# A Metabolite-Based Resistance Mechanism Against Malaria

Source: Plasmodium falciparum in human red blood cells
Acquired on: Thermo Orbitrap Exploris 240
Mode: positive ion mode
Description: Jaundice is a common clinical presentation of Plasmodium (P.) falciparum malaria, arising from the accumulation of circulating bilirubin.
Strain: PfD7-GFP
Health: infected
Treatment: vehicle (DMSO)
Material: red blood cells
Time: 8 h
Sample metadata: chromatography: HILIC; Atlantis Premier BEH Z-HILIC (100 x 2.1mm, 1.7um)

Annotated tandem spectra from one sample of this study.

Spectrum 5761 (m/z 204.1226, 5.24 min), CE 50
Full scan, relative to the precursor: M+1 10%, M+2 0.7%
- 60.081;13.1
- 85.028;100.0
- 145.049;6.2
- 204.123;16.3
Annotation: Composition C9H18NO4+; not identified further. Likely class: Carboxylic acids and derivatives. (p = 1.00).
Peak assignments: 204.123: C9H18NO4+ (precursor) | 145.049: C6H9O4+ loss of C3H9N | 85.028: C4H5O2+ | 60.081: C3H10N+

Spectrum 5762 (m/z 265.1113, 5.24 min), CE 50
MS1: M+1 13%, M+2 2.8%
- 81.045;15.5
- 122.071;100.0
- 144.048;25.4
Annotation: Composition C12H17N4OS+; not identified further. Likely class: Diazines. (p = 1.00).
Peak assignments: 144.048: C6H10NOS+ | 122.071: C6H8N3+ | 81.045: C4H5N2+

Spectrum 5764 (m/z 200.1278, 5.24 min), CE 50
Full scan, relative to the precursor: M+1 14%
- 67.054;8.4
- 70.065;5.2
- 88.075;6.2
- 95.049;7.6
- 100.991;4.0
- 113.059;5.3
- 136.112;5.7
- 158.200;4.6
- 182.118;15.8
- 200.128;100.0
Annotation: Likely formula C10H17NO3 ([M+H]+, ion C10H18NO3+). (p = 0.95).
Peak assignments: 200.128: C10H18NO3+ (precursor) | 182.118: C10H16NO2+ loss of H2O | 136.112: C9H14N+ loss of CH2O2 + H2O | 113.059: C6H9O2+ loss of C4H9NO | 95.049: C6H7O+ | 88.075: C4H10NO+ | 70.065: C4H8N+ | 67.054: C5H7+

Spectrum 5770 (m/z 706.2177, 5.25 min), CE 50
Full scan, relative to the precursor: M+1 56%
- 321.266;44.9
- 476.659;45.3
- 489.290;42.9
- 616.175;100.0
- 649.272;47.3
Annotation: Unknown.

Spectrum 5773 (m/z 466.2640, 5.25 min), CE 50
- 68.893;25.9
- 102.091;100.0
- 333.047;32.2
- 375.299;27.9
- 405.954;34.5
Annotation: No confident match or formula.

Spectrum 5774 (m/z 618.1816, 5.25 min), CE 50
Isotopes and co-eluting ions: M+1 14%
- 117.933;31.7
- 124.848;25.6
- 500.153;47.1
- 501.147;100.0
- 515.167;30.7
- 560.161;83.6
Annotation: Best formula C34H31ClFN5O as [M+K]+; not identified further.
Peak assignments: 560.161: C31H28ClKN5O+ loss of C3H3F | 501.147: C31H22ClN4O+

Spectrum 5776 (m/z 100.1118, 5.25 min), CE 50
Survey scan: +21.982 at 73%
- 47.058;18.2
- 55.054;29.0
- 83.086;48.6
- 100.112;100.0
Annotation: Composition C6H14N+; not identified further. (p = 1.00).
Peak assignments: 100.112: C6H14N+ (precursor) | 83.086: C6H11+ loss of NH3 | 55.054: C4H7+ loss of C2H7N

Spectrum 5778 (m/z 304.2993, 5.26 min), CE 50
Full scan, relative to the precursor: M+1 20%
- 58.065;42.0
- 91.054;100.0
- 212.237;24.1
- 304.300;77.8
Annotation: [M]+ of C21H38N: Benzododecinium, CCCCCCCCCCCC[N+](C)(C)Cc1ccccc1, or an isomer much like it. Likely class: Benzene and substituted derivatives. (p = 0.97).
Possible structures for C21H38N [M]+ (probability): 0.97 Benzododecinium, CCCCCCCCCCCC[N+](C)(C)Cc1ccccc1 | 0.03 not listed
Peak assignments: 304.300: C21H38N+ (precursor) | 212.237: C14H30N+ loss of C7H8 | 91.054: C7H7+ | 58.065: C3H8N+

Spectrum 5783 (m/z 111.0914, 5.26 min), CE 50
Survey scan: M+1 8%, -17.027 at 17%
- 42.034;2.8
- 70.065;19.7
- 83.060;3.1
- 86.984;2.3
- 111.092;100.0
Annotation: Composition C6H11N2+; not identified further. (p = 0.99).
Peak assignments: 111.092: C6H11N2+ (precursor) | 83.060: C4H7N2+ loss of C2H4 | 70.065: C4H8N+ loss of C2H3N | 42.034: C2H4N+ loss of C4H7N

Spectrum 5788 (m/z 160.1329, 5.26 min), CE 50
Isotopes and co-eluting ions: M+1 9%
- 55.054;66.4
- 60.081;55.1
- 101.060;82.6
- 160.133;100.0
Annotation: Composition C8H18NO2+; not identified further. (p = 1.00).
Peak assignments: 160.133: C8H18NO2+ (precursor) | 101.060: C5H9O2+ loss of C3H9N | 60.081: C3H10N+ | 55.054: C4H7+

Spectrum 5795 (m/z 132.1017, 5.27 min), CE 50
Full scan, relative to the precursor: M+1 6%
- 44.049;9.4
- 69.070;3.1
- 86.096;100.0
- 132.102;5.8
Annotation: [M+H]+ of C6H13NO2. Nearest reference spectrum Leucine, CC(C)CC(N)C(=O)O; the fit is partial, so an isomer is as likely. The spectrum does not separate it from Norleucine (CCCCC(N)C(=O)O). Belongs to Carboxylic acids and derivatives.
Peak assignments: 132.102: C6H14NO2+ (precursor) | 86.096: C5H12N+ loss of CH2O2 | 69.070: C5H9+ loss of CH5NO2 | 44.049: C2H6N+ loss of C4H8O2

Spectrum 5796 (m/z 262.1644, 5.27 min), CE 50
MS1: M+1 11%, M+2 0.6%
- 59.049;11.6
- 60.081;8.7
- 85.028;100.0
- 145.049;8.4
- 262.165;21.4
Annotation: CAR 5:0;O, C12H23NO5, [M+H]+; acylcarnitine by its class-specific fragments.
Peak assignments: 262.165: C12H24NO5+ (precursor) | 145.049: C6H9O4+ | 85.028: C4H5O2+ | 60.081: C3H10N+ | 59.049: C3H7O+

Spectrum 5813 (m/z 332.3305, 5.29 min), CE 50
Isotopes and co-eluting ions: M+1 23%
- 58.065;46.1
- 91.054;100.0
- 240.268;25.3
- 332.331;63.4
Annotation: [M]+ of C23H42N: Benzyl-dimethyl-tetradecylammonium, CCCCCCCCCCCCCC[N+](C)(C)Cc1ccccc1, or an isomer much like it. Likely class: Benzene and substituted derivatives. (p = 0.97).
Possible structures for C23H42N [M]+ (probability): 0.97 Benzyl-dimethyl-tetradecylammonium, CCCCCCCCCCCCCC[N+](C)(C)Cc1ccccc1 | 0.03 not listed
Peak assignments: 332.331: C23H42N+ (precursor) | 240.268: C16H34N+ loss of C7H8 | 91.054: C7H7+ | 58.065: C3H8N+

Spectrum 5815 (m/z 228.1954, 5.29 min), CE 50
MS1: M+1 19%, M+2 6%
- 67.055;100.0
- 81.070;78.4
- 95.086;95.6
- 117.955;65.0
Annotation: Composition C13H26NO2+; not identified further. (p = 1.00).
Peak assignments: 95.086: C7H11+ | 81.070: C6H9+ | 67.055: C5H7+

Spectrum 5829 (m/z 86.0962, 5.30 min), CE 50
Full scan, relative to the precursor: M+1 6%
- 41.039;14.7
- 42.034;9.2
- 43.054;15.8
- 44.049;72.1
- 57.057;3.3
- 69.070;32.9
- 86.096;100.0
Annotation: Composition C5H12N+; not identified further. Possibly formed in the source. (p = 1.00).
Peak assignments: 86.096: C5H12N+ (precursor) | 69.070: C5H9+ loss of NH3 | 44.049: C2H6N+ loss of C3H6 | 43.054: C3H7+ loss of C2H5N | 42.034: C2H4N+ loss of C3H8 | 41.039: C3H5+ loss of C2H7N

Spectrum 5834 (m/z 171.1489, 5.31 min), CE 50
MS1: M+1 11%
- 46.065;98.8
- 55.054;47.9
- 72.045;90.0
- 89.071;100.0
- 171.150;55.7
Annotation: [M+H]+ of C9H18N2O: 3-Cyclohexyl-1,1-dimethylurea, CN(C)C(=O)NC1CCCCC1. Likely class: Organic carbonic acids and derivatives. (p = 0.92).
Possible structures for C9H18N2O [M+H]+ (probability): 0.92 3-Cyclohexyl-1,1-dimethylurea, CN(C)C(=O)NC1CCCCC1 | 0.08 not listed
Peak assignments: 171.150: C9H19N2O+ (precursor) | 89.071: C3H9N2O+ loss of C6H10 | 72.045: C3H6NO+ loss of C6H13N | 55.054: C4H7+ | 46.065: C2H8N+

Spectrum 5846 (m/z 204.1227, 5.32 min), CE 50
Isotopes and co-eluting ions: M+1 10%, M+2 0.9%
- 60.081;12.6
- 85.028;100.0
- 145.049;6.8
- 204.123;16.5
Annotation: Composition C9H18NO4+; not identified further. Likely class: Carboxylic acids and derivatives. (p = 1.00).
Peak assignments: 204.123: C9H18NO4+ (precursor) | 145.049: C6H9O4+ loss of C3H9N | 85.028: C4H5O2+ | 60.081: C3H10N+

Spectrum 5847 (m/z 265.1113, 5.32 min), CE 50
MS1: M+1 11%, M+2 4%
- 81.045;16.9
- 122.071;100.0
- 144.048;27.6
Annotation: Thiamine, C12H17N4OS, [M]+, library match (level 2). SMILES Cc1ncc(C[n+]2csc(CCO)c2C)c(=N)[nH]1. Belongs to Organoheterocyclic compounds / Diazines.
Peak assignments: 144.048: C6H10NOS+ | 122.071: C6H8N3+ (*Cc1cnc(C)[nH]c1=N) | 81.045: C4H5N2+

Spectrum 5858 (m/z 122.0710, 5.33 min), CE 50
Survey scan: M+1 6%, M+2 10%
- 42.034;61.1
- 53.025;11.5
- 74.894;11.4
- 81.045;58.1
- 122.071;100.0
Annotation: Composition C6H8N3+; not identified further. (p = 1.00).
Peak assignments: 122.071: C6H8N3+ (precursor) | 81.045: C4H5N2+ loss of C2H3N | 42.034: C2H4N+ loss of C4H4N2

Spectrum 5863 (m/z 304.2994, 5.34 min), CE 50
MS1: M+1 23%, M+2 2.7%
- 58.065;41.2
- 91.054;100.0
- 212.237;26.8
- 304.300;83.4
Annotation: Composition C21H38N+; not identified further. Likely class: Benzene and substituted derivatives. (p = 1.00).
Peak assignments: 304.300: C21H38N+ (precursor) | 212.237: C14H30N+ loss of C7H8 | 91.054: C7H7+ | 58.065: C3H8N+

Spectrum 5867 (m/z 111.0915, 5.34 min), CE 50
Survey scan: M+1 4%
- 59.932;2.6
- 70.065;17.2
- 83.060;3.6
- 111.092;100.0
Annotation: Composition C6H11N2+; not identified further. (p = 0.99).
Peak assignments: 111.092: C6H11N2+ (precursor) | 83.060: C4H7N2+ loss of C2H4 | 70.065: C4H8N+ loss of C2H3N

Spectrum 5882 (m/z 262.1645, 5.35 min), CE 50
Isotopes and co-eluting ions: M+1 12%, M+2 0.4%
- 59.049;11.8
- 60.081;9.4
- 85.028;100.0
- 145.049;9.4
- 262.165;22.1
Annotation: acylcarnitine; CAR 5:0;O; C12H23NO5; [M+H]+. Only the carbons, unsaturation and extra oxygens of the chain are known.
Peak assignments: 262.165: C12H24NO5+ (precursor) | 145.049: C6H9O4+ | 85.028: C4H5O2+ | 60.081: C3H10N+ | 59.049: C3H7O+

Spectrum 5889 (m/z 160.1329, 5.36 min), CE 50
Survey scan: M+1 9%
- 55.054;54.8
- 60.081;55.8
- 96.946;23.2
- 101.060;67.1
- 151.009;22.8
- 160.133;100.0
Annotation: Composition C8H18NO2+; not identified further. (p = 1.00).
Peak assignments: 160.133: C8H18NO2+ (precursor) | 101.060: C5H9O2+ loss of C3H9N | 60.081: C3H10N+ | 55.054: C4H7+

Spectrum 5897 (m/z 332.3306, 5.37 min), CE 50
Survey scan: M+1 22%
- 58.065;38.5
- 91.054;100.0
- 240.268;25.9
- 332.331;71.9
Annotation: Composition C23H42N+; not identified further. Likely class: Benzene and substituted derivatives. (p = 1.00).
Peak assignments: 332.331: C23H42N+ (precursor) | 240.268: C16H34N+ loss of C7H8 | 91.054: C7H7+ | 58.065: C3H8N+

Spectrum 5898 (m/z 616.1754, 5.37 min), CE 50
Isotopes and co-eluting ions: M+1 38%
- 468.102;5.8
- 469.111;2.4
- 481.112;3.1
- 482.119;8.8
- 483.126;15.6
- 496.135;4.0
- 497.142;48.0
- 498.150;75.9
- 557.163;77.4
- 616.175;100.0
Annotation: No confident match or formula.

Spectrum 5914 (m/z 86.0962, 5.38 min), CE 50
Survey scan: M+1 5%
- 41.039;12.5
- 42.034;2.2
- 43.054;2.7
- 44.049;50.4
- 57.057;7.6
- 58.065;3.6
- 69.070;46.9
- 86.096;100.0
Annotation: Composition C5H12N+; not identified further. (p = 1.00).
Peak assignments: 86.096: C5H12N+ (precursor) | 69.070: C5H9+ loss of NH3 | 58.065: C3H8N+ loss of C2H4 | 44.049: C2H6N+ loss of C3H6 | 43.054: C3H7+ loss of C2H5N | 42.034: C2H4N+ loss of C3H8 | 41.039: C3H5+ loss of C2H7N

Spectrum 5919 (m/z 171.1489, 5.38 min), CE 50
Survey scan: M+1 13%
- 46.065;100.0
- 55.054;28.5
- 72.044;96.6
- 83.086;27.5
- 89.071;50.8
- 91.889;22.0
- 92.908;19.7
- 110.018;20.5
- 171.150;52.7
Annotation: [M+H]+ of C9H18N2O: 3-Cyclohexyl-1,1-dimethylurea, CN(C)C(=O)NC1CCCCC1, or an isomer much like it. Likely class: Organic carbonic acids and derivatives. (p = 0.95).
Possible structures for C9H18N2O [M+H]+ (probability): 0.46 3-Cyclohexyl-1,1-dimethylurea, CN(C)C(=O)NC1CCCCC1 | 0.54 not listed
Peak assignments: 171.150: C9H19N2O+ (precursor) | 89.071: C3H9N2O+ loss of C6H10 | 83.086: C6H11+ loss of C3H8N2O | 72.044: C3H6NO+ loss of C6H13N | 55.054: C4H7+ | 46.065: C2H8N+

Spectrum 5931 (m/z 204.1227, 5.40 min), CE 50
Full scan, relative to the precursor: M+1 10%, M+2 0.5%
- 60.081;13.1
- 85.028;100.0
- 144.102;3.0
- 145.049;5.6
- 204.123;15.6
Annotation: C9H17NO4, seen as [M+H]+. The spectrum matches Acetylcarnitine, C(=O)([O-])CC(C[N+](C)(C)C)OC(C)=O (MSI level 2). Compound class: Lipids and lipid-like molecules / Fatty Acyls.
Peak assignments: 204.123: C9H18NO4+ (precursor) | 145.049: C6H9O4+ loss of C3H9N | 144.102: C7H14NO2+ loss of C2H4O2 | 85.028: C4H5O2+ acylcarnitine marker | 60.081: C3H10N+ protonated trimethylamine

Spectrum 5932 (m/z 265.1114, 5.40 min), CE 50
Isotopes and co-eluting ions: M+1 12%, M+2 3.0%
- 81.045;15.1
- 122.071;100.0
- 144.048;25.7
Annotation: Thiamine, C12H17N4OS, [M]+, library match (level 2). SMILES Cc1ncc(C[n+]2csc(CCO)c2C)c(=N)[nH]1. Belongs to Diazines.
Peak assignments: 144.048: C6H10NOS+ | 122.071: C6H8N3+ (*Cc1cnc(C)[nH]c1=N) | 81.045: C4H5N2+

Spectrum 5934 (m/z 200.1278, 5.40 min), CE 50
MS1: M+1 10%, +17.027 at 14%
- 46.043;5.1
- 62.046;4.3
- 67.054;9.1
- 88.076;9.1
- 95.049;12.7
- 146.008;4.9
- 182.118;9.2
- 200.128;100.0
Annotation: Composition C10H18NO3+; not identified further. (p = 1.00).
Peak assignments: 200.128: C10H18NO3+ (precursor) | 182.118: C10H16NO2+ loss of H2O | 95.049: C6H7O+ | 88.076: C4H10NO+ | 67.054: C5H7+
